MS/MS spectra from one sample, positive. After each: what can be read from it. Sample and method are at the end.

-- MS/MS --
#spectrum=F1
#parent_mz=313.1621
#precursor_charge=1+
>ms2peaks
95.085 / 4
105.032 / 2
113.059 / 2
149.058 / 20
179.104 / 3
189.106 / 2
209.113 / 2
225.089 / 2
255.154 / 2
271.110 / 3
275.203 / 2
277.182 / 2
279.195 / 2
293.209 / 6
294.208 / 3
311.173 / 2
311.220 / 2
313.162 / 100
Composition C14H26NaO6+; not identified further. Another ion of the same compound would help confirm this. Estimated probability 0.92. It comes off at 4.0 min.
Peaks: 95.085: C7H11+ | 105.032: C7H5O+ | 113.059: C6H9O2+ | 149.058: C9H9O2+ | 179.104: C9H16NaO2+ | 209.113: C10H18NaO3+ | 255.154: C12H24NaO4+ (loss of C2H2O2) | 313.162: C14H26NaO6+ precursor

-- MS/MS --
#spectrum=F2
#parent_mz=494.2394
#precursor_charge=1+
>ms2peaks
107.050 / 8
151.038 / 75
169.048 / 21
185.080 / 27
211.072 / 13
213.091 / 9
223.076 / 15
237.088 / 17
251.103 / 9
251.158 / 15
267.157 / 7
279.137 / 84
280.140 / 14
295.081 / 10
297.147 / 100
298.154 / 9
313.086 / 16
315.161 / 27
Ion C25H36NO9+, likely [M+NH4]+ of C25H32O9; structure open. Estimated probability 0.98. It comes off at 3.5 min.
Peaks: 151.038: C8H7O3+ | 169.048: C8H9O4+ | 185.080: C9H13O4+ | 213.091: C14H13O2+ | 237.088: C16H13O2+ | 267.157: C15H23O4+ | 295.081: C14H15O7+ | 297.147: C19H21O3+ | 315.161: C12H27O9+

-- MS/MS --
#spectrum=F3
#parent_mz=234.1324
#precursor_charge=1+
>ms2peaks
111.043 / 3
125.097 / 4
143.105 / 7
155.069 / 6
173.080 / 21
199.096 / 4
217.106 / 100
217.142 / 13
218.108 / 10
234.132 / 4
Composition C10H20NO5+; not identified further. Estimated probability 1.00. It comes off at 2.8 min.
Peaks: 155.069: C8H11O3+ (loss of C2H9NO2) | 173.080: C8H13O4+ (loss of C2H7NO) | 217.106: C10H17O5+ (loss of NH3) | 234.132: C10H20NO5+ precursor

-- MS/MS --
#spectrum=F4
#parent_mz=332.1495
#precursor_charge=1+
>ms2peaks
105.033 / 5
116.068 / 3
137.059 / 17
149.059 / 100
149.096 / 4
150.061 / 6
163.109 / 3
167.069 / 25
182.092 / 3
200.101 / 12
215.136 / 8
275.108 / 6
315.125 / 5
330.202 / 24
Composition C18H22NO5+; not identified further. Estimated probability 0.97. It comes off at 2.2 min.
Peaks: 105.033: C7H5O+ | 137.059: C8H9O2+ | 149.059: C9H9O2+ | 167.069: C9H11O3+

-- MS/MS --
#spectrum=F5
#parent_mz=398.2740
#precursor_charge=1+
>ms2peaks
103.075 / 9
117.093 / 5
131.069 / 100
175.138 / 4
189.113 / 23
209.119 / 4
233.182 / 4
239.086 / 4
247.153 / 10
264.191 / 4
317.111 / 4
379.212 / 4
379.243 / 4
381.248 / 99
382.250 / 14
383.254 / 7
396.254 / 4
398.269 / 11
Composition C18H40NO8+; not identified further. Estimated probability 0.98. It comes off at 3.9 min.
Peaks: 103.075: C5H11O2+ | 131.069: C6H11O3+ | 189.113: C12H15NO+• | 381.248: C18H37O8+ (loss of NH3) | 398.269: C18H40NO8+ precursor

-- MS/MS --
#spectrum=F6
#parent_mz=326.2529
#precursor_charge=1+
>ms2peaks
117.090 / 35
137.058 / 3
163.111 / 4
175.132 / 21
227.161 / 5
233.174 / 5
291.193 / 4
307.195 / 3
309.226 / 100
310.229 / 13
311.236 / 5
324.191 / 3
Ion C15H36NO6+, likely [M+NH4]+ of C15H32O6; structure open. Estimated probability 0.95. It comes off at 3.4 min.
Peaks: 117.090: C6H13O2+ | 175.132: C9H19O3+ | 227.161: C13H23O3+ (loss of C2H13NO3) | 233.174: C12H25O4+ (loss of C3H11NO2) | 309.226: C15H33O6+ (loss of NH3)
Candidates for C15H32O6 [M+NH4]+, with the chance of each: OCCCOCCCOCCCOCCCOCCCO: 0.35 | PPG (5), CC(O)COC(C)COC(C)COC(C)COC(C)CO: 0.14 | CC(O)COCC(C)OC(C)COCC(C)OC(C)CO: 0.05 | none of these: 0.46

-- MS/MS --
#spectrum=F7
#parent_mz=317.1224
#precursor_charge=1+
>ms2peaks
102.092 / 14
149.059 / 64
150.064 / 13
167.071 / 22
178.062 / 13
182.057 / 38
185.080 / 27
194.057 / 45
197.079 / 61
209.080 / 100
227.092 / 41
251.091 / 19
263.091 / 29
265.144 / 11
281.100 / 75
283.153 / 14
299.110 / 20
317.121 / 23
Composition C14H21O8+; not identified further. Estimated probability 0.98. It comes off at 2.3 min.
Peaks: 149.059: C9H9O2+ | 167.071: C9H11O3+ | 178.062: C10H10O3+• | 182.057: C9H10O4+• | 185.080: C9H13O4+ | 194.057: C10H10O4+• | 197.079: C10H13O4+ | 209.080: C11H13O4+ | 251.091: C13H15O5+ (loss of CH6O3) | 263.091: C14H15O5+ (loss of 3 H2O) | 281.100: C14H17O6+ (loss of 2 H2O) | 299.110: C14H19O7+ (loss of H2O) | 317.121: C14H21O8+ precursor

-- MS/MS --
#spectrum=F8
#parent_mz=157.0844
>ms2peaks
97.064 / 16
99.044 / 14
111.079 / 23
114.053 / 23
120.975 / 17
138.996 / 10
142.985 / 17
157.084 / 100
Unknown. It comes off at 1.3 min.

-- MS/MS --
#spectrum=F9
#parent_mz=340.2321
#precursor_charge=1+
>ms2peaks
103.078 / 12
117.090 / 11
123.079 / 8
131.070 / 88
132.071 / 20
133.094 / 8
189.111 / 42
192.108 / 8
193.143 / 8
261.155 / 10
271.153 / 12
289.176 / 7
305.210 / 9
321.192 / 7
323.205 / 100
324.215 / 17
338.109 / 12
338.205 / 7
Ion C15H34NO7+, likely [M+NH4]+ of C15H30O7; structure open. Estimated probability 0.92. It comes off at 3.5 min.
Peaks: 117.090: C6H13O2+ | 123.079: C8H11O+ | 131.070: C6H11O3+ | 193.143: C9H21O4+ | 323.205: C15H31O7+ (loss of NH3)
Candidates for C15H30O7 [M+NH4]+, with the chance of each: CC(O)COC(C)COC(C)COC(C)COC(C)C(=O)O (in silico): 0.19 | none of these: 0.81

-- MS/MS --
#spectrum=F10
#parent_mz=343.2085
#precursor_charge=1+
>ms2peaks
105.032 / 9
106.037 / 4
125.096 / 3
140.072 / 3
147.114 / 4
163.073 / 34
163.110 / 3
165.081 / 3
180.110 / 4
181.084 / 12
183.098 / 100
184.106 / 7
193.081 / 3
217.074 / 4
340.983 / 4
Composition C16H32NaO6+; not identified further. Estimated probability 0.97. It comes off at 1.2 min.
Peaks: 105.032: C7H5O+ | 163.073: C10H11O2+ | 181.084: C10H13O3+ | 183.098: C8H16NaO3+

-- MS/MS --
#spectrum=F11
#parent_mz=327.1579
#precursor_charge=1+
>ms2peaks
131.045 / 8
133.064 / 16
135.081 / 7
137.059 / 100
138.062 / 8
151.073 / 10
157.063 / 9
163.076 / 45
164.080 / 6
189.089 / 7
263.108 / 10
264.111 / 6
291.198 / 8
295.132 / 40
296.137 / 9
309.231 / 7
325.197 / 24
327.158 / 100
Composition C20H23O4+; not identified further. Estimated probability 1.00. It comes off at 3.1 min.
Peaks: 133.064: C9H9O+ | 135.081: C9H11O+ | 137.059: C8H9O2+ | 151.073: C9H11O2+ | 157.063: C11H9O+ | 189.089: C12H13O2+ | 295.132: C19H19O3+ (loss of CH4O) | 327.158: C20H23O4+ precursor
Candidates, with the chance of each: Secoisolariciresinol, COc1cc(CC(CO)C(CO)Cc2ccc(O)c(OC)c2)ccc1O as [M+H-2H2O]+: 0.30 | COc1ccc2c(c1)CC(C1COc3ccc(OC)cc3C1)CO2 as [M+H]+: 0.03 | none of these: 0.67

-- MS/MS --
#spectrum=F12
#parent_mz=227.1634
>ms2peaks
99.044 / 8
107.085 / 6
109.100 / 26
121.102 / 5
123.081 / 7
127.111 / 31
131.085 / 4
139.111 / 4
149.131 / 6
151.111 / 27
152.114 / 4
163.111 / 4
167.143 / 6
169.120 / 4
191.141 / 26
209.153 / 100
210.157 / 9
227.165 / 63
Unassigned. It comes off at 3.0 min.

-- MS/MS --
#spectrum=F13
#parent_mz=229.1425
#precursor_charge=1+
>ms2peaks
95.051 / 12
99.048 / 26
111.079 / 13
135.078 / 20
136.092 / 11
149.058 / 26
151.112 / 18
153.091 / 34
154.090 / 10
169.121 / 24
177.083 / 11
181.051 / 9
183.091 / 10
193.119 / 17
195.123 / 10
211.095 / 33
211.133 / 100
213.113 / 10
Composition C12H21O4+; not identified further. Estimated probability 0.94. It comes off at 2.4 min.
Peaks: 111.079: C7H11O+ | 149.058: C9H9O2+ (loss of C3H12O2) | 151.112: C10H15O+ (loss of C2H6O3) | 153.091: C9H13O2+ (loss of C3H8O2) | 169.121: C10H17O2+ (loss of C2H4O2) | 211.133: C12H19O3+ (loss of H2O)

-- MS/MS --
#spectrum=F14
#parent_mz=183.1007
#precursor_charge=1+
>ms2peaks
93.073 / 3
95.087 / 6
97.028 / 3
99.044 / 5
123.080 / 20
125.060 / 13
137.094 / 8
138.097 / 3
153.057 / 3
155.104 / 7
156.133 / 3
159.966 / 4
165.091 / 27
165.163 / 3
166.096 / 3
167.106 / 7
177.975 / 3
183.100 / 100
Ion C10H15O3+, likely [M+H]+ of C10H14O3; structure open. Estimated probability 0.91. It comes off at 1.9 min.
Peaks: 97.028: C5H5O2+ (loss of C5H10O) | 99.044: C5H7O2+ (loss of C5H8O) | 123.080: C8H11O+ (loss of C2H4O2) | 125.060: C7H9O2+ (loss of C3H6O) | 137.094: C9H13O+ (loss of CH2O2) | 165.091: C10H13O2+ (loss of H2O) | 183.100: C10H15O3+ precursor

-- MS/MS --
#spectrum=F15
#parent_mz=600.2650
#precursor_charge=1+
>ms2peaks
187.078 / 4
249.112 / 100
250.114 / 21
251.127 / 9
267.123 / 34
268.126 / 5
Composition C28H42NO13+; not identified further. Likely class: Lignan glycosides. Estimated probability 1.00. It comes off at 2.7 min.
Peaks: 249.112: C14H17O4+ | 251.127: C14H19O4+

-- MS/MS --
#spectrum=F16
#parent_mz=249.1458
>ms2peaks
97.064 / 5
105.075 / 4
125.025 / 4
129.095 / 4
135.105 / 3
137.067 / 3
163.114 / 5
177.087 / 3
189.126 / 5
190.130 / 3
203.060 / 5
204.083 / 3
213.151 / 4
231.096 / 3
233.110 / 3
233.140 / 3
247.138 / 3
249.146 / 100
No confident match or formula. It comes off at 3.5 min.

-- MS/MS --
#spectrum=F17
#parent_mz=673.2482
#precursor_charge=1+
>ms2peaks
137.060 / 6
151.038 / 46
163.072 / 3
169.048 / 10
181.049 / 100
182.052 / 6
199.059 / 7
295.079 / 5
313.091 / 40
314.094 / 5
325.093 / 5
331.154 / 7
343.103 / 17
Composition C34H41O14+; not identified further. Estimated probability 0.97. It comes off at 3.7 min.
Peaks: 137.060: C8H9O2+ | 151.038: C8H7O3+ | 169.048: C8H9O4+ | 181.049: C9H9O4+ | 199.059: C9H11O5+ | 295.079: C14H15O7+ | 313.091: C14H17O8+ | 331.154: C19H23O5+ | 343.103: C15H19O9+

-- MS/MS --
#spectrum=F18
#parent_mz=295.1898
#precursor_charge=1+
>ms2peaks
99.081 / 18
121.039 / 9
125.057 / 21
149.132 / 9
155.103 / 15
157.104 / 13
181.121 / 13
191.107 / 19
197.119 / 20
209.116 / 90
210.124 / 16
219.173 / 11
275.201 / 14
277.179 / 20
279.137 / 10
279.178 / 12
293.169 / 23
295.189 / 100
Composition C17H27O4+; not identified further. Estimated probability 0.95. It comes off at 4.0 min.
Peaks: 99.081: C6H11O+ | 149.132: C11H17+ | 181.121: C11H17O2+ | 191.107: C12H15O2+ | 209.116: C12H17O3+ (loss of C5H10O) | 210.124: C12H18O3+• | 219.173: C15H23O+ (loss of C2H4O3) | 277.179: C17H25O3+ (loss of H2O) | 295.189: C17H27O4+ precursor

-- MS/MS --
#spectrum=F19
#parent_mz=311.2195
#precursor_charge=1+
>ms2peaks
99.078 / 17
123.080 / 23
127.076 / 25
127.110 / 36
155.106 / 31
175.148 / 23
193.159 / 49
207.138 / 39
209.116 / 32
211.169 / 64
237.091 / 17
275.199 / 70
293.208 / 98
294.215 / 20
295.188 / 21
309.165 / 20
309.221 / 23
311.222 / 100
Composition C18H31O4+; not identified further. Estimated probability 0.99. It comes off at 3.9 min.
Peaks: 123.080: C8H11O+ | 127.110: C8H15O+ | 155.106: C9H15O2+ | 175.148: C13H19+ | 193.159: C13H21O+ | 207.138: C13H19O2+ | 209.116: C12H17O3+ | 211.169: C13H23O2+ | 275.199: C18H27O2+ (loss of 2 H2O) | 293.208: C18H29O3+ (loss of H2O) | 294.215: C18H30O3+• | 295.188: C17H27O4+ (loss of CH4) | 311.222: C18H31O4+ precursor

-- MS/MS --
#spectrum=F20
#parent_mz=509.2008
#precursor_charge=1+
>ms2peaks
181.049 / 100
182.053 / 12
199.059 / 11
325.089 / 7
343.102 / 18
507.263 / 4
Ion C25H33O11+, likely [M+H]+ of C25H32O11; structure open. Likely class: Tannins. Estimated probability 0.97. It comes off at 3.4 min.
Peaks: 181.049: C9H9O4+ | 199.059: C9H11O5+ | 325.089: C15H17O8+ | 343.102: C15H19O9+

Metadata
Study organism: Homo sapiens
Instrument: maXis
Preparation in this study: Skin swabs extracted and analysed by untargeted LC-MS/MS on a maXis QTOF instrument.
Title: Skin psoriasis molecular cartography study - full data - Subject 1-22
Tags: Skin, Psoriasis
MassIVE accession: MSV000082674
